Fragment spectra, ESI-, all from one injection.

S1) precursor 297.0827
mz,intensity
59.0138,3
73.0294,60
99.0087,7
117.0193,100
The ion is C10H17O10-. Estimated probability 0.99. Energy setting: 27.5.
Peaks: 73.0294 = C3H5O2- | 99.0087 = C4H3O3- | 117.0193 = C4H5O4-

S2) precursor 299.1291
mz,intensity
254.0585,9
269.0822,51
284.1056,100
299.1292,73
The ion is C18H19O4-. Estimated probability 1.00. Energy setting: 27.5.
Peaks: 269.0822 = C16H13O4- (C2H6 lost) | 284.1056 = C17H16O4-• | 299.1292 = C18H19O4- precursor

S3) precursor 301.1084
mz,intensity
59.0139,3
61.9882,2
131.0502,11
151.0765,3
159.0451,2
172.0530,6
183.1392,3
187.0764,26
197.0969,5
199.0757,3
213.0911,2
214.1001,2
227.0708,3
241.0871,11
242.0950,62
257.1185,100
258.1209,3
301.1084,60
The ion is C17H17O5-. Estimated probability 0.99. Energy setting: 27.5.
Peaks: 131.0502 = C9H7O- | 187.0764 = C12H11O2- | 197.0969 = C14H13O- | 241.0871 = C15H13O3- (C2H4O2 lost) | 242.0950 = C15H14O3-• | 257.1185 = C16H17O3- (CO2 lost) | 301.1084 = C17H17O5- precursor

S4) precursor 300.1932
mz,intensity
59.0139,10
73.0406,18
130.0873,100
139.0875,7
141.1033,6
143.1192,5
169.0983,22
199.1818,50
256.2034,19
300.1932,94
The ion is C14H26N3O4-. Estimated probability 1.00. Energy setting: 27.5.
Peaks: 59.0139 = C2H3O2- | 73.0406 = C2H5N2O- | 130.0873 = C6H12NO2- | 139.0875 = C7H11N2O- | 141.1033 = C7H13N2O- | 143.1192 = C7H15N2O- | 169.0983 = C8H13N2O2- | 199.1818 = C11H23N2O- | 256.2034 = C13H26N3O2- (CO2 lost) | 300.1932 = C14H26N3O4- precursor

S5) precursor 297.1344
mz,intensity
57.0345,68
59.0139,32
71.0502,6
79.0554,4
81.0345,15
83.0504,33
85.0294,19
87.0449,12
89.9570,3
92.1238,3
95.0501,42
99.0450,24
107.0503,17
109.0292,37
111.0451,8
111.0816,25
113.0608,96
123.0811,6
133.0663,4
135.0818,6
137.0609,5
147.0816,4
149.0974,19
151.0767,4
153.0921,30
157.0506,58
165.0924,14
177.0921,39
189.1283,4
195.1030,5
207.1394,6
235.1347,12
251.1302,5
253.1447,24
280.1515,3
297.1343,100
The ion is C15H21O6-. Estimated probability 1.00. Energy setting: 27.5.
Peaks: 57.0345 = C3H5O- | 59.0139 = C2H3O2- | 71.0502 = C4H7O- | 79.0554 = C6H7- | 81.0345 = C5H5O- | 83.0504 = C5H7O- | 85.0294 = C4H5O2- | 87.0449 = C4H7O2- | 95.0501 = C6H7O- | 99.0450 = C5H7O2- | 107.0503 = C7H7O- | 109.0292 = C6H5O2- | 111.0451 = C6H7O2- | 111.0816 = C7H11O- | 113.0608 = C6H9O2- | 123.0811 = C8H11O- | 133.0663 = C9H9O- | 135.0818 = C9H11O- | 137.0609 = C8H9O2- | 147.0816 = C10H11O- | 149.0974 = C10H13O- | 153.0921 = C9H13O2- | 157.0506 = C7H9O4- | 165.0924 = C10H13O2- | 177.0921 = C11H13O2- | 195.1030 = C11H15O3- | 207.1394 = C13H19O2- (C2H2O4 lost) | 253.1447 = C14H21O4- (CO2 lost) | 297.1343 = C15H21O6- precursor

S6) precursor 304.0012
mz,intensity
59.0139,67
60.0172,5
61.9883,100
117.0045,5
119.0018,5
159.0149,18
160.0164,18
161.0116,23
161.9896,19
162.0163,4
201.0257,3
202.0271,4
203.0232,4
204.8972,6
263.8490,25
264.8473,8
No confident match or formula. Energy setting: 27.5.

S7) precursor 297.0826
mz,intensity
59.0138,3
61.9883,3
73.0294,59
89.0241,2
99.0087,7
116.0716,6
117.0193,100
The ion is C10H17O10-. Estimated probability 0.99. Energy setting: 27.5.
Peaks: 73.0294 = C3H5O2- | 99.0087 = C4H3O3- | 117.0193 = C4H5O4-

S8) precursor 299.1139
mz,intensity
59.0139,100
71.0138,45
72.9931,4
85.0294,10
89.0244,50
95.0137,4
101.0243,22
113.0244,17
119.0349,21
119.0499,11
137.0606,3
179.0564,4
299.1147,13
C14H20O7, seen as [M-H]-. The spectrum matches Salidroside, OCC1OC(OCCc2ccc(O)cc2)C(O)C(O)C1O (MSI level 2). Stereochemistry is not determined. Energy setting: 27.5.
Peaks: 59.0139 = C2H3O2- | 71.0138 = C3H3O2- | 72.9931 = C2HO3- | 85.0294 = C4H5O2- | 89.0244 = C3H5O3- | 95.0137 = C5H3O2- | 101.0243 = C4H5O3- | 113.0244 = C5H5O3- | 119.0349 = C4H7O4- | 119.0499 = C8H7O- | 137.0606 = C8H9O2- | 299.1147 = C14H19O7- precursor

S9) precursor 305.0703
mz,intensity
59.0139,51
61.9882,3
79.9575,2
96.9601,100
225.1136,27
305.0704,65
Ion C12H17O7S-, likely [M-H]- of C12H18O7S; structure open. Estimated probability 1.00. Energy setting: 27.5.
Candidates for C12H18O7S [M-H]-, with the chance of each: Sulfo jasmonate, O=C(O)CC1CCC(=O)C1CC=CCCOS(=O)(=O)O 30% | CC(C=CCC1C(=O)CCC1CC(=O)O)OS(=O)(=O)O 7% | other 63%
Peaks: 59.0139 = C2H3O2- | 96.9601 = HO4S- | 225.1136 = C12H17O4- (SO3 lost) | 305.0704 = C12H17O7S- precursor

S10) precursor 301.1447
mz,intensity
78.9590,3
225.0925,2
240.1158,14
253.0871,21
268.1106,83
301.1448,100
The ion is C18H21O4-. Estimated probability 0.99. Energy setting: 27.5.
Peaks: 240.1158 = C16H16O2-• | 253.0871 = C16H13O3- (C2H8O lost) | 268.1106 = C17H16O3-• | 301.1448 = C18H21O4- precursor

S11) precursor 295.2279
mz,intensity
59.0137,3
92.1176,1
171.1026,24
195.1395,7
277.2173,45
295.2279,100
C18H32O3, seen as [M-H]-: FA 18:2;O. Energy setting: 27.5.
Peaks: 59.0137 = C2H3O2- | 171.1026 = C9H15O3- | 277.2173 = C18H29O2- (H2O lost) | 295.2279 = C18H31O3- precursor

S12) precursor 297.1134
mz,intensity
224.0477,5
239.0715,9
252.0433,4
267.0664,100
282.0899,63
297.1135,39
Ion C18H17O4-, likely [M-H]- of C18H18O4; structure open. Estimated probability 0.90. Energy setting: 27.5.
Peaks: 239.0715 = C15H11O3- (C3H6O lost) | 267.0664 = C16H11O4- (C2H6 lost) | 282.0899 = C17H14O4-• | 297.1135 = C18H17O4- precursor

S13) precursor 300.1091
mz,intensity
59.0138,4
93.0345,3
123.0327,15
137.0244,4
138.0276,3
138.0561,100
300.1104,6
Ion C13H18NO7-, likely [M-H]- of C13H19NO7; structure open. Estimated probability 0.99. Energy setting: 27.5.
Candidates for C13H19NO7 [M-H]-, with the chance of each: CCC1=C(C)C(=O)N(C2OC(CO)C(O)C(O)C2O)C1=O 33% | other 67%
Peaks: 123.0327 = C6H5NO2-• | 137.0244 = C7H5O3- | 138.0561 = C7H8NO2- | 300.1104 = C13H18NO7- precursor

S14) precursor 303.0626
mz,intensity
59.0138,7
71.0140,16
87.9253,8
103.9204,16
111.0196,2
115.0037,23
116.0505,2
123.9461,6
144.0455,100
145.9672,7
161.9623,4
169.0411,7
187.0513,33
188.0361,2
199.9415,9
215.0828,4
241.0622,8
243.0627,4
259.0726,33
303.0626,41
The ion is C14H11N2O6-. Estimated probability 1.00. Energy setting: 27.5.
Peaks: 59.0138 = C2H3O2- | 71.0140 = C3H3O2- | 115.0037 = C4H3O4- | 144.0455 = C9H6NO- | 187.0513 = C10H7N2O2- | 241.0622 = C13H9N2O3- (CH2O3 lost) | 259.0726 = C13H11N2O4- (CO2 lost) | 303.0626 = C14H11N2O6- precursor

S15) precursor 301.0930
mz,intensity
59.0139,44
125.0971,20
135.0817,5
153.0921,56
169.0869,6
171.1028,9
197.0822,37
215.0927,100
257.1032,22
Ion C13H17O8-, likely [M-H]- of C13H18O8; structure open. Estimated probability 0.99. Energy setting: 27.5.
Peaks: 59.0139 = C2H3O2- | 125.0971 = C8H13O- | 135.0817 = C9H11O- | 153.0921 = C9H13O2- | 169.0869 = C9H13O3- | 171.1028 = C9H15O3- | 197.0822 = C10H13O4- | 215.0927 = C10H15O5- (C3H2O3 lost) | 257.1032 = C12H17O6- (CO2 lost)

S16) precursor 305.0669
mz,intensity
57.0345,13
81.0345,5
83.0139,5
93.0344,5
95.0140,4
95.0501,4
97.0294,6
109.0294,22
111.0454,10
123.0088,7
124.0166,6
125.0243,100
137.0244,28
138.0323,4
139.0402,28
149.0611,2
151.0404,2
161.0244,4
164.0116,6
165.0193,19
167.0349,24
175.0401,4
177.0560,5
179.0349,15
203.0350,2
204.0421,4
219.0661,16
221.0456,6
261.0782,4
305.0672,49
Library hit: Epigallocatechin; C15H14O7; [M-H]-; Oc1cc(O)c2c(c1)OC(c1cc(O)c(O)c(O)c1)C(O)C2. Compound class: Phenylpropanoids and polyketides / Flavonoids. Energy setting: 27.5.
Peaks: 57.0345 = C3H5O- | 81.0345 = C5H5O- | 83.0139 = C4H3O2- | 93.0344 = C6H5O- | 95.0140 = C5H3O2- | 95.0501 = C6H7O- | 97.0294 = C5H5O2- | 109.0294 = C6H5O2- | 111.0454 = C6H7O2- | 125.0243 = C6H5O3- (piece *c1cc(O)c(O)c(O)c1) | 137.0244 = C7H5O3- | 139.0402 = C7H7O3- | 149.0611 = C9H9O2- | 151.0404 = C8H7O3- | 161.0244 = C9H5O3- | 165.0193 = C8H5O4- | 167.0349 = C8H7O4- | 175.0401 = C10H7O3- | 177.0560 = C10H9O3- | 179.0349 = C9H7O4- (piece *C1Oc2cc(O)cc(O)c2CC1O) | 203.0350 = C11H7O4- | 219.0661 = C12H11O4- (C3H2O3 lost) | 221.0456 = C11H9O5- (C4H4O2 lost) | 305.0672 = C15H13O7- precursor

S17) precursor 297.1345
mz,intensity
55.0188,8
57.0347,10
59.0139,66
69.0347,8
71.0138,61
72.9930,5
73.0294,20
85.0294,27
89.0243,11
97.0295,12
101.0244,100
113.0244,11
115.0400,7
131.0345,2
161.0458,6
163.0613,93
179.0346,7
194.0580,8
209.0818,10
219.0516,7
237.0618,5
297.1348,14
The ion is C15H21O6-. Estimated probability 1.00. Energy setting: 27.5.
Peaks: 55.0188 = C3H3O- | 57.0347 = C3H5O- | 59.0139 = C2H3O2- | 69.0347 = C4H5O- | 71.0138 = C3H3O2- | 72.9930 = C2HO3- | 73.0294 = C3H5O2- | 85.0294 = C4H5O2- | 89.0243 = C3H5O3- | 97.0295 = C5H5O2- | 101.0244 = C4H5O3- | 113.0244 = C5H5O3- | 115.0400 = C5H7O3- | 161.0458 = C6H9O5- | 163.0613 = C6H11O5- | 179.0346 = C9H7O4- | 209.0818 = C11H13O4- (C4H8O2 lost) | 297.1348 = C15H21O6- precursor

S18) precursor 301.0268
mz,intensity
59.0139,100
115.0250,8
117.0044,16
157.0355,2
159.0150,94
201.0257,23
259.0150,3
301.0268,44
No annotation. Energy setting: 27.5.

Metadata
Source given for the study: Manihot esculenta
MS platform: Q Exactive
Study: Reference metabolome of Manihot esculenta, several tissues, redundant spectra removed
